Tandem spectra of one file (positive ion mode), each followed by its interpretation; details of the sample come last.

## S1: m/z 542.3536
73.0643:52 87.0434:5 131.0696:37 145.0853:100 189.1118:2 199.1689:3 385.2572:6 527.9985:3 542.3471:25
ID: Ion C25H52NO11+, likely [M+NH4]+ of C25H48O11; structure open. tR 8.8 min.
Peaks:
73.0643 C4H9O+
87.0434 C4H7O2+
131.0696 C6H11O3+
145.0853 C7H13O3+
542.3471 C25H52NO11+ (precursor)

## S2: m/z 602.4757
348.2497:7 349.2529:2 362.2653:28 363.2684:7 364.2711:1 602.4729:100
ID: Ion C35H65NNaO5+, likely [M+Na]+ of C35H65NO5; structure open. Likely class: Carboxylic acids and derivatives. tR 13.5 min.
Peaks:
348.2497 C19H35NNaO3+
362.2653 C20H37NNaO3+
602.4729 C35H65NNaO5+ (precursor)
Candidates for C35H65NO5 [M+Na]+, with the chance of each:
COC(=O)CNC(=O)CC(CCCCCCCCCCCC(C)C)OC(=O)CCC=CCCCCCCCC(C)C 0.13
2-[9-[(Z)-pentadec-9-enoyl]oxyoctadecanoylamino]acetic acid, CCCCCC=CCCCCCCCC(=O)OC(CCCCCCCCC)CCCCCCCC(=O)NCC(=O)O 0.12
CC(C)CCCCCCCC=CCCC(=O)OC(CCCCCCCCCCCCC(C)C)CC(=O)NCC(=O)O (in silico) 0.07
other 0.68

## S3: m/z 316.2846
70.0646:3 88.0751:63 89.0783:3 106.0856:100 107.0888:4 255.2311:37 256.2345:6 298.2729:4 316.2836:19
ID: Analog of Lauryl diethanolamide (CCCCCCCCCCCC(=O)N(CCO)CCO); mass difference +28.0313, +C2H4. Likely C18H37NO3, observed as [M+H]+. Probably C2H4 more (chain two carbons longer, or two methyls); the site is not known. The scaffold is a hypothesis. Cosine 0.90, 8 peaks. tR 9.4 min.
Peaks:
70.0646 C4H8N+
88.0751 C4H10NO+
106.0856 C4H12NO2+
255.2311 C16H31O2+ loss of C2H7NO
298.2729 C18H36NO2+ loss of H2O
316.2836 C18H38NO3+ (precursor)

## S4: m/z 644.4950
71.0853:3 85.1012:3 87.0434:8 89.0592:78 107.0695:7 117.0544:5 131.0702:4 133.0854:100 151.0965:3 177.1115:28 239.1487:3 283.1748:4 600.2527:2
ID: Ion C32H70NO11+, likely [M+NH4]+ of C32H66O11; structure open. Likely class: Organooxygen compounds. tR 9.8 min.
Peaks:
87.0434 C4H7O2+
89.0592 C4H9O2+
107.0695 C4H11O3+
117.0544 C5H9O3+
131.0702 C6H11O3+
133.0854 C6H13O3+
177.1115 C8H17O4+
Candidates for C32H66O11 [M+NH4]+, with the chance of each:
CCCCCCCCCCCCOCCOCCOCCOCCOCCOCCOCCOCCOCCOCCO 0.37
CC(C)CC(C)CC(CC(C)C)OCCOCCOCCOCCOCCOCCOCCOCCOCCOCCO 0.06
CCCCCCCCCCC(C)OCCOCCOCCOCCOCCOCCOCCOCCOCCOCCO (in silico) 0.04
other 0.53

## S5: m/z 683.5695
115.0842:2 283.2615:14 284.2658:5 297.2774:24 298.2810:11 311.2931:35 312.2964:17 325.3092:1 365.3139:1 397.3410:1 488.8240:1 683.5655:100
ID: Unassigned. tR 13.5 min.

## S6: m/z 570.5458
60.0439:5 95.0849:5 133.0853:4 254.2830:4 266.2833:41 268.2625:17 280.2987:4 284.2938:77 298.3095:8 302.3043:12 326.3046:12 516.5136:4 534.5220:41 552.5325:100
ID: Ion C35H72NO4+, likely [M+H]+ of C35H71NO4; structure open. Likely class: Sphingolipids. tR 13.7 min.
Peaks:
60.0439 C2H6NO+
95.0849 C7H11+
254.2830 C17H36N+
266.2833 C18H36N+
268.2625 C17H34NO+
280.2987 C19H38N+
284.2938 C18H38NO+
298.3095 C19H40NO+
302.3043 C18H40NO2+
326.3046 C20H40NO2+
534.5220 C35H68NO2+ loss of 2 H2O
552.5325 C35H70NO3+ loss of H2O

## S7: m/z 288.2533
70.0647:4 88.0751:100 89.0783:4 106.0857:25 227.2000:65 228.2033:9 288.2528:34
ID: Lauryl diethanolamide, CCCCCCCCCCCC(=O)N(CCO)CCO or a close isomer (C16H33NO3, [M+H]+). Likely class: Fatty Acyls. tR 8.4 min.
Peaks:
70.0647 C4H8N+
88.0751 C4H10NO+
106.0857 C4H12NO2+ loss of C12H22O
227.2000 C14H27O2+ loss of C2H7NO
288.2528 C16H34NO3+ (precursor)
Candidates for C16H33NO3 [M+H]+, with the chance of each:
Lauryl diethanolamide, CCCCCCCCCCCC(=O)N(CCO)CCO 0.15
other 0.85

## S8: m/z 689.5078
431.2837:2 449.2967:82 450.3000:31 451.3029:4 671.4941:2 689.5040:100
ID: Ion C38H70N2NaO7+, likely [M+Na]+ of C38H70N2O7; structure open. Likely class: Carboxylic acids and derivatives. tR 12.7 min.
Peaks:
449.2967 C23H42N2NaO5+
689.5040 C38H70N2NaO7+ (precursor)
Candidates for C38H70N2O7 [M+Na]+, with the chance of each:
COC(=O)C(CO)NC(=O)CNC(=O)CC(CCCCCCCCCCCC(C)C)OC(=O)CCC=CCCCCCCCC(C)C 0.30
CCCCCC=CCCCCCCCC(=O)OC(CCCCCCCCC)CCCCCCCC(=O)NCC(=O)NC(CO)C(=O)O 0.12
CC(C)CCCCCCCC=CCCC(=O)OC(CCCCCCCCCCCC(C)C)CC(=O)NCCC(=O)NC(CO)C(=O)O (in silico) 0.04
other 0.54

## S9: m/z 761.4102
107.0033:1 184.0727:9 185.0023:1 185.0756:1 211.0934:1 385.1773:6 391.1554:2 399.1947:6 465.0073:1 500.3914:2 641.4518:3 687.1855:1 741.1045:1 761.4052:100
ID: Unknown. tR 12.6 min.

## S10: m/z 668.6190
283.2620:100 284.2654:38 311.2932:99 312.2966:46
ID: Tentative composition C41H82NO5+. tR 13.5 min.
Peaks:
283.2620 C18H35O2+
311.2932 C20H39O2+

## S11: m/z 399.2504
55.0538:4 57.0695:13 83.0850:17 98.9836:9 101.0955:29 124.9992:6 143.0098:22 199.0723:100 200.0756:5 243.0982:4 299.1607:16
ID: C18H39O7P, seen as [M+H]+. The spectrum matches Tri(butoxyethyl)phosphate, O(CCCC)CCOP(=O)(OCCOCCCC)OCCOCCCC (MSI level 2). Class: Organic acids and derivatives / Organic phosphoric acids and derivatives. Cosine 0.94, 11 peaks. tR 9.6 min.
Peaks:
57.0695 C4H9+
83.0850 C6H11+
98.9836 H4O4P+
101.0955 C6H13O+
124.9992 C2H6O4P+
143.0098 C2H8O5P+
199.0723 C6H16O5P+
243.0982 C8H20O6P+ loss of C10H20O
299.1607 C12H28O6P+ loss of C6H12O

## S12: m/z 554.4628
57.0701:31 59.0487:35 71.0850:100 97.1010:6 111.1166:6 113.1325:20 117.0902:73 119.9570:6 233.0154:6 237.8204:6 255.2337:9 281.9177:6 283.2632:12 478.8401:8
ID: Ion C29H64NO8+, likely [M+NH4]+ of C29H60O8; structure open. Likely class: Organooxygen compounds. tR 10.8 min.
Peaks:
57.0701 C4H9+
59.0487 C3H7O+
71.0850 C5H11+
97.1010 C7H13+
111.1166 C8H15+
113.1325 C8H17+
117.0902 C6H13O2+
Candidates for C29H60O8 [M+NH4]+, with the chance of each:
CCCCCCCCOCC(C)OCC(C)OCC(C)OCC(C)OCC(C)OCC(C)OCC(C)O (in silico) 0.14
CCCCC(CC)COCC(C)OCC(C)OCC(C)OCC(C)OCC(C)OCC(C)OCC(C)O (in silico) 0.06
other 0.80

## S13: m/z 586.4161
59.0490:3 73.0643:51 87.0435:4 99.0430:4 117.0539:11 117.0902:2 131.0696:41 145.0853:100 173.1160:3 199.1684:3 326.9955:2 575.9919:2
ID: Ion C28H60NO11+, likely [M+NH4]+ of C28H56O11; structure open. tR 8.8 min.
Peaks:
73.0643 C4H9O+
87.0435 C4H7O2+
99.0430 C5H7O2+
117.0539 C5H9O3+
131.0696 C6H11O3+
145.0853 C7H13O3+
Candidates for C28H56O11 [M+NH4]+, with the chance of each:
CCCCCCCOCCOCCOCCOCCOCCOCCOCCOCCOCCC(=O)OCC 0.30
other 0.70

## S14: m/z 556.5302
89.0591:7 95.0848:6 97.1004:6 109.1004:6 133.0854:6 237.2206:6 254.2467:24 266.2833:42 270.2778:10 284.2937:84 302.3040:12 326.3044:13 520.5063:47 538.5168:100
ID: Lipid Cer 34:0;O3 (C34H69NO4, [M+H]+); chains and positions are not fixed. tR 13.4 min.
Peaks:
95.0848 C7H11+
97.1004 C7H13+
109.1004 C8H13+
237.2206 C16H29O+
254.2467 C16H32NO+
266.2833 C18H36N+
270.2778 C17H36NO+
284.2937 C18H38NO+
302.3040 C18H40NO2+
326.3044 C20H40NO2+
520.5063 C34H66NO2+ loss of 2 H2O
538.5168 C34H68NO3+ loss of H2O

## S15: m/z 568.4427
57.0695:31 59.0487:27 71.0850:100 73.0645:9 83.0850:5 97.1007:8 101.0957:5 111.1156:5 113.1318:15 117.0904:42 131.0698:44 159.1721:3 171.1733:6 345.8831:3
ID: Ion C29H62NO9+, likely [M+NH4]+ of C29H58O9; structure open. Likely class: Organooxygen compounds. tR 10.8 min.
Peaks:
57.0695 C4H9+
59.0487 C3H7O+
71.0850 C5H11+
73.0645 C4H9O+
83.0850 C6H11+
97.1007 C7H13+
101.0957 C6H13O+
111.1156 C8H15+
113.1318 C8H17+
117.0904 C6H13O2+
131.0698 C6H11O3+
171.1733 C11H23O+

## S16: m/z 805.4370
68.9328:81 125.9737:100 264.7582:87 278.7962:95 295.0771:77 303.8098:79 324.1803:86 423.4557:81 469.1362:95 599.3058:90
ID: Not annotated. tR 12.6 min.

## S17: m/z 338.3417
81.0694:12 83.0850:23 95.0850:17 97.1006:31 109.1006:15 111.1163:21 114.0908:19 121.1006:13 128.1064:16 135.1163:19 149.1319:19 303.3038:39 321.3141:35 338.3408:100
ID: [M+H]+ of FA 22:1 amide, C22H43NO; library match, given at the level the spectrum supports. Compound class: fatty acid amide. tR 11.5 min.
Peaks:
81.0694 C6H9+
83.0850 C6H11+
95.0850 C7H11+
97.1006 C7H13+
109.1006 C8H13+
111.1163 C8H15+
114.0908 C6H12NO+
121.1006 C9H13+
128.1064 C7H14NO+
135.1163 C10H15+
149.1319 C11H17+ loss of C11H27NO
303.3038 C22H39+ loss of H2O + NH3
321.3141 C22H41O+ loss of NH3
338.3408 C22H44NO+ (precursor)

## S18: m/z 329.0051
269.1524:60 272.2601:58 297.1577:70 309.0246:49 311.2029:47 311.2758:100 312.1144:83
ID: Unknown. tR 8.2 min.

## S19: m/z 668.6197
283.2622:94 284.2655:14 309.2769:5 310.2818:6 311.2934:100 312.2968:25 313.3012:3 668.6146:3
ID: Tentative composition C41H82NO5+. tR 12.5 min.
Peaks:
283.2622 C18H35O2+
309.2769 C20H37O2+
311.2934 C20H39O2+
668.6146 C41H82NO5+ (precursor)

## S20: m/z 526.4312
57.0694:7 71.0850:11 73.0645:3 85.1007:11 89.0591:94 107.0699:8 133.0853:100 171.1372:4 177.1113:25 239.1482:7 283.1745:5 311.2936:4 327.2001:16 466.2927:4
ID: Ion C27H60NO8+, likely [M+NH4]+ of C27H56O8; structure open. Likely class: Organooxygen compounds. tR 10.4 min.
Peaks:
57.0694 C4H9+
71.0850 C5H11+
85.1007 C6H13+
107.0699 C4H11O3+
171.1372 C10H19O2+
239.1482 C10H23O6+
283.1745 C12H27O7+
327.2001 C14H31O8+ loss of C13H29N
Candidates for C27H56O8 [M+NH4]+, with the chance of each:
CCCCCCCCCCCCCOCCOCCOCCOCCOCCOCCOCCO 0.19
CCCCCCCCCCCC(C)OCCOCCOCCOCCOCCOCCOCCO (in silico) 0.10
other 0.71

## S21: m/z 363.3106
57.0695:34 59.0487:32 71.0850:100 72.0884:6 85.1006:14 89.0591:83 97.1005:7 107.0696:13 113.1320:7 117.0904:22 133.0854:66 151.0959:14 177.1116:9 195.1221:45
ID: Ion C20H43O5+, likely [M+H]+ of C20H42O5; structure open. Likely class: Organooxygen compounds. tR 10.1 min.
Peaks:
57.0695 C4H9+
59.0487 C3H7O+
71.0850 C5H11+
85.1006 C6H13+
97.1005 C7H13+
107.0696 C4H11O3+
113.1320 C8H17+
117.0904 C6H13O2+
151.0959 C6H15O4+
195.1221 C8H19O5+ loss of C12H24
Candidates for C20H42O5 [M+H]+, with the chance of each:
CCCCC(CC)COCC(C)OCC(C)OCC(C)OCC(C)O 0.17
CCCCCCCCOCC(C)OCC(C)OCC(C)OCC(C)O 0.14
3,6,9,12-Tetraoxatetracosan-1-ol, CCCCCCCCCCCCOCCOCCOCCOCCO 0.07
2-[2-[2-(2-octoxypropoxy)propoxy]propoxy]propan-1-ol, CCCCCCCCOC(C)COC(C)COC(C)COC(C)CO 0.04
CCCCC(CC)COC(C)COC(C)COC(C)COC(C)CO 0.03
other 0.55

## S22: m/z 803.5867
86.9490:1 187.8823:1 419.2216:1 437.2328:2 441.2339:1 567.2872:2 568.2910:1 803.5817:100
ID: No confident match or formula. tR 12.2 min.

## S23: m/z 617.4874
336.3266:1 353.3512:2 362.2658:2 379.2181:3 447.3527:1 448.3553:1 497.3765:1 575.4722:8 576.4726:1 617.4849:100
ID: No annotation. tR 12.1 min.

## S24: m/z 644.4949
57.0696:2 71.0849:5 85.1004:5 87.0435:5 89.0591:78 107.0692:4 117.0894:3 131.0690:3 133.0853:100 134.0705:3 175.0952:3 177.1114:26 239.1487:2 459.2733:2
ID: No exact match. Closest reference: Polidocanol, CCCCCCCCCCCCOCCOCCOCCOCCOCCOCCOCCOCCOCCO ([M+NH4]+ 600.4681), shifted by +44.0262 (+C2H4O). That gives C32H66O11 ([M+NH4]+). The link is tentative. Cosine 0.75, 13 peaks. tR 9.7 min.
Peaks:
57.0696 C4H9+
71.0849 C5H11+
85.1004 C6H13+
87.0435 C4H7O2+
89.0591 C4H9O2+
107.0692 C4H11O3+
131.0690 C6H11O3+
133.0853 C6H13O3+
175.0952 C8H15O4+
177.1114 C8H17O4+

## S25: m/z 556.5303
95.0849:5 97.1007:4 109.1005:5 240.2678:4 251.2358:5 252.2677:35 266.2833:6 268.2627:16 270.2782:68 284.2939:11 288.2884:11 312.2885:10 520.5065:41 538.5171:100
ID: Ion C34H70NO4+, likely [M+H]+ of C34H69NO4; structure open. Likely class: Sphingolipids. tR 13.0 min.
Peaks:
95.0849 C7H11+
97.1007 C7H13+
109.1005 C8H13+
240.2678 C16H34N+
251.2358 C17H31O+
252.2677 C17H34N+
266.2833 C18H36N+
268.2627 C17H34NO+
270.2782 C17H36NO+
284.2939 C18H38NO+
288.2884 C17H38NO2+
312.2885 C19H38NO2+
520.5065 C34H66NO2+ loss of 2 H2O
538.5171 C34H68NO3+ loss of H2O

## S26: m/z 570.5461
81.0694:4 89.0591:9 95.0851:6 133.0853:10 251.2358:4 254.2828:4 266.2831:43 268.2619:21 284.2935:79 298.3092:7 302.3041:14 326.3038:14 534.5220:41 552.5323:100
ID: Ion C35H72NO4+, likely [M+H]+ of C35H71NO4; structure open. Likely class: Sphingolipids. tR 13.7 min.
Peaks:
81.0694 C6H9+
95.0851 C7H11+
251.2358 C17H31O+
254.2828 C17H36N+
266.2831 C18H36N+
268.2619 C17H34NO+
284.2935 C18H38NO+
298.3092 C19H40NO+
302.3041 C18H40NO2+
326.3038 C20H40NO2+
534.5220 C35H68NO2+ loss of 2 H2O
552.5323 C35H70NO3+ loss of H2O

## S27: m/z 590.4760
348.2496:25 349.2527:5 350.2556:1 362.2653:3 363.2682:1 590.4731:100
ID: Ion C34H65NNaO5+, likely [M+Na]+ of C34H65NO5; structure open. Likely class: Carboxylic acids and derivatives. tR 13.7 min.
Peaks:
348.2496 C19H35NNaO3+
362.2653 C20H37NNaO3+
590.4731 C34H65NNaO5+ (precursor)
Candidates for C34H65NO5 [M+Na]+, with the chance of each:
CC(C)CCCCCCCCCCCC(=O)OC(CCCCCCCCCCCC(C)C)CC(=O)NCC(=O)O 0.30
NAGly 15:0/17:0, CCCCCCCCCCCCCCC(=O)OC(CCCCCCCC)CCCCCCCC(=O)NCC(=O)O 0.19
CCCCCCCCCCCCCCC(CC(=O)NCC(=O)O)OC(=O)CCCCCCCCCCCC(C)C 0.06
other 0.45

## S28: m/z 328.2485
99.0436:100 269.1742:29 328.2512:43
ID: Composition C18H34NO4+; not identified further. tR 8.0 min.
Peaks:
99.0436 C5H7O2+
269.1742 C15H25O4+ loss of C3H9N

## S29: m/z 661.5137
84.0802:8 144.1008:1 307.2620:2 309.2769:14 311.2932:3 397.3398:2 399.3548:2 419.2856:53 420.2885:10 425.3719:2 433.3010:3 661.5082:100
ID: Unknown. tR 13.7 min.

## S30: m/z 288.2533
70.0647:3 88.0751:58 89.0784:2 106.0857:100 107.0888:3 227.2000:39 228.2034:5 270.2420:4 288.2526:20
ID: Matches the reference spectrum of Lauryl diethanolamide. Formula C16H33NO3, ion [M+H]+, structure CCCCCCCCCCCC(=O)N(CCO)CCO. Chain isomers are possible. Compound class: Lipids and lipid-like molecules > Fatty Acyls. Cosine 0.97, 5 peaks. tR 8.6 min.
Peaks:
70.0647 C4H8N+
88.0751 C4H10NO+
106.0857 C4H12NO2+ loss of C12H22O
227.2000 C14H27O2+ loss of C2H7NO
270.2420 C16H32NO2+ loss of H2O
288.2526 C16H34NO3+ (precursor)

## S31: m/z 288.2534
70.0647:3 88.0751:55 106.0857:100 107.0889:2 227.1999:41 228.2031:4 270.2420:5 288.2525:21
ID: Level 2: Lauryl diethanolamide | C16H33NO3 | [M+H]+ | CCCCCCCCCCCC(=O)N(CCO)CCO Branching and double-bond position are not determined by this spectrum. Compound class: Fatty Acyls. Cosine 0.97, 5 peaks. tR 8.6 min.
Peaks:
70.0647 C4H8N+
88.0751 C4H10NO+
106.0857 C4H12NO2+ loss of C12H22O
227.1999 C14H27O2+ loss of C2H7NO
270.2420 C16H32NO2+ loss of H2O
288.2525 C16H34NO3+ (precursor)

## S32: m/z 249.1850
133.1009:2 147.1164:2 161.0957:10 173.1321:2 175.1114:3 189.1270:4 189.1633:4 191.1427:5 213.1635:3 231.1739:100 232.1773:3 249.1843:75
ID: Ion C16H25O2+, likely [M+H]+ of C16H24O2; structure open. tR 8.0 min.
Peaks:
161.0957 C11H13O+ loss of C5H12O
191.1427 C13H19O+ loss of C3H6O
231.1739 C16H23O+ loss of H2O
249.1843 C16H25O2+ (precursor)
Candidates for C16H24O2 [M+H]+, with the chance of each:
CC1=C2CC3CC(CO)C(C)C2(CC1=O)C3(C)C 0.13
CCCC1CCC2=C(CCC3(C)C2=CCC3O)O1 0.08
CC1(C)CCCC2(C)C1=CC(=O)C1(C)OCCC21 0.04
other 0.75

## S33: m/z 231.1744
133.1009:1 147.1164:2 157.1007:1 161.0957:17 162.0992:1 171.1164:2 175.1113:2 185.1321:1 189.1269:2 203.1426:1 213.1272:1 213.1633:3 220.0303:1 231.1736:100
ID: Composition C16H23O+; not identified further. tR 8.0 min.
Peaks:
133.1009 C10H13+ loss of C6H10O
147.1164 C11H15+ loss of C5H8O
157.1007 C12H13+ loss of C4H10O
161.0957 C11H13O+ loss of C5H10
171.1164 C13H15+ loss of C3H8O
175.1113 C12H15O+ loss of C4H8
185.1321 C14H17+ loss of C2H6O
189.1269 C13H17O+ loss of C3H6
203.1426 C14H19O+ loss of C2H4
213.1633 C16H21+ loss of H2O
231.1736 C16H23O+ (precursor)

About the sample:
Source given for the study: environmental samples
Instrument: LTQ Orbitrap Elite
Run details: extract: PPL solid-phase extraction; material: seawater or river water; site: Tijuana River; setting: river water (Tijuana River); latitude and longitude as deposited: 32.55 N, 117.08 W; method: LC-MS/MS positive mode, LTQ Orbitrap Elite
Title: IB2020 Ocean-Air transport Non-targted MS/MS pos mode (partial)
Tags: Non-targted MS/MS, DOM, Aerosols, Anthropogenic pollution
